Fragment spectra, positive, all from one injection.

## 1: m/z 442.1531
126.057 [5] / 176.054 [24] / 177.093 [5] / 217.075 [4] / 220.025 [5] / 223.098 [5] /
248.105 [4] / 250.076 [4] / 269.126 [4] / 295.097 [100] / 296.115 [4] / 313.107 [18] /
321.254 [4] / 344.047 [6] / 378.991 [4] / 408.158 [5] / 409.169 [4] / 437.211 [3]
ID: C19H19N7O6, seen as [M+H]+; assigned to folic acid, Nc1nc(=O)c2nc(CNc3ccc(C(=O)NC(CCC(=O)O)C(=O)O)cc3)cnc2[nH]1. Elutes at 2.0 min.
Fragment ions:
  126.057: C6H8NO2+
  177.093: C11H13O2+
  248.105: C12H14N3O3+
  250.076: C13H8N5O+
  313.107: C14H13N6O3+
Possible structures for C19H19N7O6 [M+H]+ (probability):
  folic acid, Nc1nc(=O)c2nc(CNc3ccc(C(=O)NC(CCC(=O)O)C(=O)O)cc3)cnc2[nH]1: 0.92
  not listed: 0.08

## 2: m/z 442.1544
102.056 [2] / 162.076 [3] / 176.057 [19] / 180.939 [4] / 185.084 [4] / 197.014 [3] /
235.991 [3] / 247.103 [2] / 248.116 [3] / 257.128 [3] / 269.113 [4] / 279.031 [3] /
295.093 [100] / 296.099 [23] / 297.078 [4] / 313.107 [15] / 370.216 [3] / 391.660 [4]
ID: C19H19N7O6, seen as [M+H]+; assigned to folic acid, Nc1nc(=O)c2nc(CNc3ccc(C(=O)NC(CCC(=O)O)C(=O)O)cc3)cnc2[nH]1. Elutes at 2.0 min.
Fragment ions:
  185.084: C10H9N4+
Possible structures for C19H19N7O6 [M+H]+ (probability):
  folic acid, Nc1nc(=O)c2nc(CNc3ccc(C(=O)NC(CCC(=O)O)C(=O)O)cc3)cnc2[nH]1: 0.97
  not listed: 0.03

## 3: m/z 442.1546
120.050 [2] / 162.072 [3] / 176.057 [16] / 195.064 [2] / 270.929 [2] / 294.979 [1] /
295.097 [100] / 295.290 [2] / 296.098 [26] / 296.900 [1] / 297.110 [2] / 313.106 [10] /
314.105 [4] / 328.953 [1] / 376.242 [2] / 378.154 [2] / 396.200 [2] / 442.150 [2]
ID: C19H19N7O6, seen as [M+H]+; assigned to folic acid, Nc1nc(=O)c2nc(CNc3ccc(C(=O)NC(CCC(=O)O)C(=O)O)cc3)cnc2[nH]1. Elutes at 2.0 min.
Fragment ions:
  313.106: C14H13N6O3+
  442.150: precursor
Possible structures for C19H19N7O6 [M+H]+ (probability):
  folic acid, Nc1nc(=O)c2nc(CNc3ccc(C(=O)NC(CCC(=O)O)C(=O)O)cc3)cnc2[nH]1: 0.99
  not listed: 0.01

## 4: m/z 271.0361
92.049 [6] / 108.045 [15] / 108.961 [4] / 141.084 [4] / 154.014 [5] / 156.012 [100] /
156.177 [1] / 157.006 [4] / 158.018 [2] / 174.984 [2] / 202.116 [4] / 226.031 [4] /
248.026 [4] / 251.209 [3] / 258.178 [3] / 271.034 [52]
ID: C9H10N4O2S2, seen as [M+H]+; assigned to sulfamethizole, Cc1nnc(NS(=O)(=O)c2ccc(N)cc2)s1. Elutes at 2.3 min.
Fragment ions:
  92.049: C6H6N+
  108.045: C6H6NO+
  156.012: C6H6NO2S+
  271.034: precursor
Possible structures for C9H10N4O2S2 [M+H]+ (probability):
  sulfamethizole, Cc1nnc(NS(=O)(=O)c2ccc(N)cc2)s1: 0.90
  not listed: 0.10

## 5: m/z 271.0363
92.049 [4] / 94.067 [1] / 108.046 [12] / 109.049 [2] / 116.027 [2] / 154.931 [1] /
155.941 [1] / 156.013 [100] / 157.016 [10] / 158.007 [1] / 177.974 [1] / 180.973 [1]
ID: C9H10N4O2S2, seen as [M+H]+; assigned to sulfamethizole, Cc1nnc(NS(=O)(=O)c2ccc(N)cc2)s1. Elutes at 2.3 min.
Fragment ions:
  108.046: C6H6NO+
  156.013: C6H6NO2S+
Possible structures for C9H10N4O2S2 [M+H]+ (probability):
  sulfamethizole, Cc1nnc(NS(=O)(=O)c2ccc(N)cc2)s1: 0.94
  not listed: 0.06

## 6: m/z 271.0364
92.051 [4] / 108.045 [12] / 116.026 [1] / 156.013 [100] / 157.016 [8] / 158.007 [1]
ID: C9H10N4O2S2, seen as [M+H]+; assigned to sulfamethizole, Cc1nnc(NS(=O)(=O)c2ccc(N)cc2)s1. Elutes at 2.3 min.
Fragment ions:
  108.045: C6H6NO+
  156.013: C6H6NO2S+
Possible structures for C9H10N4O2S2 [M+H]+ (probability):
  sulfamethizole, Cc1nnc(NS(=O)(=O)c2ccc(N)cc2)s1: 0.94
  not listed: 0.06

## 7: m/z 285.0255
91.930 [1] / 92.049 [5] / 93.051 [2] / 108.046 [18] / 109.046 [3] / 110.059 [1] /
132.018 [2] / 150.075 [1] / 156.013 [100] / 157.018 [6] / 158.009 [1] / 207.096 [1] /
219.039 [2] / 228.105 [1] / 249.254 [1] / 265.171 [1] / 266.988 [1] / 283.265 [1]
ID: C10H9ClN4O2S, seen as [M+H]+; assigned to Sulfachloropyridazine, Nc1ccc(S(=O)(=O)Nc2ccc(Cl)nn2)cc1. Elutes at 2.6 min.
Fragment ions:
  92.049: C6H6N+
  156.013: C6H6NO2S+
Possible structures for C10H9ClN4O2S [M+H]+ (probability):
  Sulfachloropyridazine, Nc1ccc(S(=O)(=O)Nc2ccc(Cl)nn2)cc1: 0.90
  Sulfaclozine, Nc1ccc(S(=O)(=O)Nc2cncc(Cl)n2)cc1: 0.04
  not listed: 0.06

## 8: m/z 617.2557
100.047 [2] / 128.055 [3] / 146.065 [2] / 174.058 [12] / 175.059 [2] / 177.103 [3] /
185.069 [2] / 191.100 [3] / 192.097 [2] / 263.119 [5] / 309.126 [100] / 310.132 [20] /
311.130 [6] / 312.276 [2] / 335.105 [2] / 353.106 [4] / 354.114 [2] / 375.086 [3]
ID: The ion is C30H41N4O6S2+. Elutes at 2.9 min.
Fragment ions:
  174.058: C7H12NO2S+
Possible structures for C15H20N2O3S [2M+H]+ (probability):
  benzylpenilloic acid, CC1(C)SC(CNC(=O)Cc2ccccc2)NC1C(=O)O: 0.30
  not listed: 0.70

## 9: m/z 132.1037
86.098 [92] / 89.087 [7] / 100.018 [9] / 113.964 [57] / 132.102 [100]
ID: Likely formula C6H13NO2 ([M+H]+, ion C6H14NO2+). Class: Carboxylic acids and derivatives. Elutes at 3.9 min.
Fragment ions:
  86.098: C5H12N+ (loss of CH2O2)
  132.102: precursor
Possible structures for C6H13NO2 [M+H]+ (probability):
  Isoleucine, CCC(C)C(N)C(=O)O: 0.27
  Leucine, CC(C)CC(N)C(=O)O: 0.05
  not listed: 0.68

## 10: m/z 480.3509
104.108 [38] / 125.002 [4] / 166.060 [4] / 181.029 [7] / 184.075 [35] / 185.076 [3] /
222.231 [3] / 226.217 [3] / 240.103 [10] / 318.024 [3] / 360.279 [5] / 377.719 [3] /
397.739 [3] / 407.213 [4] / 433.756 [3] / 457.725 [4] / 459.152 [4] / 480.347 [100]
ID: Likely formula C24H50NO6P ([M+H]+, ion C24H51NO6P+). Elutes at 6.3 min.
Fragment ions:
  104.108: C5H14NO+
  125.002: C2H6O4P+
  226.217: C14H28NO+
  480.347: precursor

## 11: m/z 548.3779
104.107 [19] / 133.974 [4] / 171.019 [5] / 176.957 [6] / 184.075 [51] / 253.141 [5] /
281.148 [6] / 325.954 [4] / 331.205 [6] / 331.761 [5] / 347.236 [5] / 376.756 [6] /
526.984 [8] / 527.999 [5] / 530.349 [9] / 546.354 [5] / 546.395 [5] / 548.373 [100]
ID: Fragments are those of a lysophosphatidylcholine. Mass fits LPC 20:2, C28H54NO7P, as [M+H]+. Elutes at 6.4 min.
Fragment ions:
  104.107: C5H14NO+
  331.205: C17H32O4P+
  347.236: C18H36O4P+
  548.373: precursor

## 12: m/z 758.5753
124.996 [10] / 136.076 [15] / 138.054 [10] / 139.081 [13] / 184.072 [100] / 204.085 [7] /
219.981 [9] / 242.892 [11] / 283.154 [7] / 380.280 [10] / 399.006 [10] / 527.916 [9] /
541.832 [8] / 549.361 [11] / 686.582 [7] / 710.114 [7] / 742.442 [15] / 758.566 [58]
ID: phosphatidylcholine; PC 34:2; C42H80NO8P; [M+H]+. Elutes at 6.6 min.
Fragment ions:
  136.076: C8H10NO+
  138.054: C7H8NO2+
  184.072: C5H15NO4P+
  283.154: C15H23O5+
  380.280: C22H38NO4+
  549.361: C28H54O8P+
  686.582: C40H81NO5P+ (loss of C2O3)

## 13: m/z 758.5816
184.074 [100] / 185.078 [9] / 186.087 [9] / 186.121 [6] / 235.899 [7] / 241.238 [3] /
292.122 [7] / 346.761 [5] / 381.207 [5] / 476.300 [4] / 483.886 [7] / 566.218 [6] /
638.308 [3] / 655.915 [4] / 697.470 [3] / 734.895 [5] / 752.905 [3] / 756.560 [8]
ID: Lipid PC 34:2 (C42H80NO8P, [M+H]+); chains and positions are not fixed. Elutes at 6.7 min.
Fragment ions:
  184.074: C5H15NO4P+
  292.122: C15H18NO5+

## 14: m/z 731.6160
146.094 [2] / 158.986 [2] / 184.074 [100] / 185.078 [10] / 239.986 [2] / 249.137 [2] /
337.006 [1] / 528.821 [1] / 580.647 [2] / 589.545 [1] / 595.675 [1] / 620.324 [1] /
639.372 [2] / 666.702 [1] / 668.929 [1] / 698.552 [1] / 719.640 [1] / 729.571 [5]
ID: The ion is C41H84N2O6P+. Elutes at 6.9 min.
Fragment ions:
  184.074: C5H15NO4P+

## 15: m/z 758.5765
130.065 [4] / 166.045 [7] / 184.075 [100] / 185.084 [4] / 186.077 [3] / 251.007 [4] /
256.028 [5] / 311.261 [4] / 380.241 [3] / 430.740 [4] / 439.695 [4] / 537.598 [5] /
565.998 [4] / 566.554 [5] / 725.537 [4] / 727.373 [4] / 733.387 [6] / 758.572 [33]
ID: Fragments are those of a phosphatidylcholine. Mass fits PC 34:2, C42H80NO8P, as [M+H]+. Only the total of carbons and double bonds is known. Elutes at 6.9 min.
Fragment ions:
  130.065: C9H8N+
  537.598: C37H77O+
  566.554: C36H72NO3+
  758.572: precursor

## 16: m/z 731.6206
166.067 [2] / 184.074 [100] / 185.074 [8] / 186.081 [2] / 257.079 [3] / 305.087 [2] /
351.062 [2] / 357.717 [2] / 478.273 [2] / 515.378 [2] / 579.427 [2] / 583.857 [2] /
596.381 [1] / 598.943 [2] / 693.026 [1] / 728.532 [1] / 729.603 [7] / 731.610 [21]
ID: The ion is C41H84N2O6P+. Class: Sphingolipids. Elutes at 7.0 min.
Fragment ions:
  184.074: C5H15NO4P+
  731.610: precursor

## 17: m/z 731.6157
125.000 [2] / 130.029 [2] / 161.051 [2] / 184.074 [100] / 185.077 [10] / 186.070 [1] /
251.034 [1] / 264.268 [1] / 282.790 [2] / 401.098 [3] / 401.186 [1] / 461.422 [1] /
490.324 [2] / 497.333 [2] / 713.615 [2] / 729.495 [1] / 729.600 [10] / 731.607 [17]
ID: Fragments are those of a sphingomyelin. Mass fits SM 36:1;O2, C41H83N2O6P, as [M+H]+. Elutes at 7.1 min.
Fragment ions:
  184.074: C5H15NO4P+

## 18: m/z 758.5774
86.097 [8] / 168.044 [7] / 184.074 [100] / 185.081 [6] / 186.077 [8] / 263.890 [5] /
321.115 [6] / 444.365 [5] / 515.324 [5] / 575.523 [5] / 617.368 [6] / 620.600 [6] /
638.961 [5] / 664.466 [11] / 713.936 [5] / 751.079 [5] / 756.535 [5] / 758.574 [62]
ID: phosphatidylcholine; PC 34:2; C42H80NO8P; [M+H]+. Elutes at 7.1 min.
Fragment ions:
  86.097: C5H12N+
  184.074: C5H15NO4P+
  185.081: C9H13O4+
  186.077: C8H12NO4+
  444.365: C25H51NO3P+
  620.600: C40H78NO3+
  758.574: precursor

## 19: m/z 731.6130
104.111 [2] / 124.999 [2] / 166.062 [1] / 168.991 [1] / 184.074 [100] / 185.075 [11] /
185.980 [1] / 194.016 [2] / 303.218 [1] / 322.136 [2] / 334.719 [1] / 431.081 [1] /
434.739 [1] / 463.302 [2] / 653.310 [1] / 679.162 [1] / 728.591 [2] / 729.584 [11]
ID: [M+H]+ of SM 36:1;O2, C41H83N2O6P (rule-based lipid annotation). Only the total of carbons and double bonds is known. Elutes at 7.1 min.
Fragment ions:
  184.074: C5H15NO4P+

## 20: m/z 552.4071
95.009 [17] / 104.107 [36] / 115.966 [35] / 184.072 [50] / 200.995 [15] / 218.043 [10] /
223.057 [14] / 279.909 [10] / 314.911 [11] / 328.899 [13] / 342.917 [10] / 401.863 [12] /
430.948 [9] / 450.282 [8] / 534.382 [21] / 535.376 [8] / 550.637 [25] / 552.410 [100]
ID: Lipid: LPC 20:0 (C28H58NO7P, [M+H]+). The spectrum gives chain length, not branching or attachment site. Elutes at 7.8 min.
Fragment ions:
  104.107: C5H14NO+
  184.072: C5H15NO4P+
  218.043: C4H13NO7P+
  535.376: C28H56O7P+ (loss of NH3)
  552.410: precursor

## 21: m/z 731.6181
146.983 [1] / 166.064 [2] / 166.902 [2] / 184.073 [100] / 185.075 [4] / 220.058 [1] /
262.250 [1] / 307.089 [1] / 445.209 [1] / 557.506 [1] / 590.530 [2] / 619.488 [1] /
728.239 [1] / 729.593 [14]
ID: The ion is C41H84N2O6P+. Class: Sphingolipids. Elutes at 8.0 min.
Fragment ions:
  184.073: C5H15NO4P+

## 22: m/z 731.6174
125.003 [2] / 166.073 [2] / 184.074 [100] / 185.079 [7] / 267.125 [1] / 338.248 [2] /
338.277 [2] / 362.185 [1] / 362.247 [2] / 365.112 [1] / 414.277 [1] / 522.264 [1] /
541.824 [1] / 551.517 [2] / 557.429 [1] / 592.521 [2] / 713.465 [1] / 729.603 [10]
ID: The ion is C41H84N2O6P+. Elutes at 8.1 min.

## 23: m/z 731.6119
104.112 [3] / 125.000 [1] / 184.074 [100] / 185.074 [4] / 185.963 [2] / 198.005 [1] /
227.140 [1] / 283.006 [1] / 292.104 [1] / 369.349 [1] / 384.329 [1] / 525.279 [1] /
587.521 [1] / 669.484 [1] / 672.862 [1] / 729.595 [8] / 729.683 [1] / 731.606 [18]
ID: Lipid: SM 36:1;O2 (C41H83N2O6P, [M+H]+). Sum composition; the individual chains are not resolved. Elutes at 8.1 min.
Fragment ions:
  184.074: C5H15NO4P+
  731.606: precursor

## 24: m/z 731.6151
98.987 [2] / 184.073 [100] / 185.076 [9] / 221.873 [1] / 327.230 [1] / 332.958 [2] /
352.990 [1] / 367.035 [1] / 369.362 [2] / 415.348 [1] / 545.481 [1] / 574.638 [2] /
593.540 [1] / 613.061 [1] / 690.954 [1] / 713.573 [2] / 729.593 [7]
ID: Fragments are those of a sphingomyelin. Mass fits SM 36:1;O2, C41H83N2O6P, as [M+H]+. Sum composition; the individual chains are not resolved. Elutes at 8.2 min.
Fragment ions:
  184.073: C5H15NO4P+

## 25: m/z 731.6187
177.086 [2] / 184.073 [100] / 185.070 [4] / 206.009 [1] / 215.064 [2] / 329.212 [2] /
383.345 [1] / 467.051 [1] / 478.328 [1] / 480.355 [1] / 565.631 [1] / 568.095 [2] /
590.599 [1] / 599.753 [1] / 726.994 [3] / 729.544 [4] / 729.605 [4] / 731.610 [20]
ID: The ion is C41H84N2O6P+. Class: Sphingolipids. Elutes at 8.2 min.
Fragment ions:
  184.073: C5H15NO4P+

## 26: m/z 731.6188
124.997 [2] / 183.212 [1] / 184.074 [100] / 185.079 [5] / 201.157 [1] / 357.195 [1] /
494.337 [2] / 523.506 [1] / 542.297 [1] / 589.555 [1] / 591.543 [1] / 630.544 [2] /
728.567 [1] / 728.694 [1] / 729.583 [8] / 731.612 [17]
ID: The ion is C41H84N2O6P+. Elutes at 8.3 min.
Fragment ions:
  184.074: C5H15NO4P+
  731.612: precursor

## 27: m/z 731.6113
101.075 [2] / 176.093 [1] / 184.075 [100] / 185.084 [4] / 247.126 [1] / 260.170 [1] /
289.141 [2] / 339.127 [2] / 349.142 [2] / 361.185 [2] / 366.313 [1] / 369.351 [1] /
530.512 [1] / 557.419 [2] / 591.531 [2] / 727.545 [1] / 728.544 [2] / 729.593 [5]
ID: [M+H]+ of SM 36:1;O2, C41H83N2O6P (rule-based lipid annotation). Only the total of carbons and double bonds is known. Elutes at 8.4 min.

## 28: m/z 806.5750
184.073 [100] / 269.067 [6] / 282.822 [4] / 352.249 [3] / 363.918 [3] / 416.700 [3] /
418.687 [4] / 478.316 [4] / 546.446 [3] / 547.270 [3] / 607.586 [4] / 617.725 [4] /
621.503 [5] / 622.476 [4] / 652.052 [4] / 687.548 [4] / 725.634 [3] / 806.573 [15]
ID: Fragments are those of a phosphatidylcholine. Mass fits PC 38:6, C46H80NO8P, as [M+H]+. Sum composition; the individual chains are not resolved. Elutes at 9.2 min.
Fragment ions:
  184.073: C5H15NO4P+
  607.586: C43H75O+
  687.548: C43H76O4P+
  806.573: precursor

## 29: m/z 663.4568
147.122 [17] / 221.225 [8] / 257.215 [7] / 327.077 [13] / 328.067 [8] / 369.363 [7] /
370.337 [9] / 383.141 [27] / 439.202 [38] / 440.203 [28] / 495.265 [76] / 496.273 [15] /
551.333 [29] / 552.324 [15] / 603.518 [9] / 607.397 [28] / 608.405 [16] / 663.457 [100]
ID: The ion is C42H64O4P+. Elutes at 9.6 min.
Fragment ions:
  221.225: C16H29+
  327.077: C18H16O4P+
  383.141: C22H24O4P+
  439.202: C26H32O4P+
  495.265: C30H40O4P+
  551.333: C34H48O4P+
  607.397: C38H56O4P+ (loss of C4H8)
  663.457: precursor

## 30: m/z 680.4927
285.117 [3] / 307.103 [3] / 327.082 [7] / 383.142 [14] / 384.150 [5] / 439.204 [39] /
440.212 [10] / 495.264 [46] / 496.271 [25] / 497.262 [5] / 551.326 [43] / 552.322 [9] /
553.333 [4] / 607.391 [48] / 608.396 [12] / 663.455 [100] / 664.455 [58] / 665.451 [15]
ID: The ion is C42H67NO4P+. Elutes at 9.6 min.
Fragment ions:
  383.142: C22H24O4P+
  439.204: C26H32O4P+
  495.264: C30H40O4P+
  551.326: C34H48O4P+
  552.322: C33H47NO4P+
  607.391: C38H56O4P+ (loss of C4H11N)
  663.455: C42H64O4P+ (loss of NH3)
  664.455: C41H63NO4P+ (loss of CH4)

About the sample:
Sample origin: Homo sapiens
MS platform: maXis
Preparation in this study: Extraction followed a lab SOP for saliva extraction; LC-MS/MS on a maXis instrument.
Study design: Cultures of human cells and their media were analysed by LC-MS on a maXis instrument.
This injection: material: cell culture; method: maXis
Study: Human cell cultures
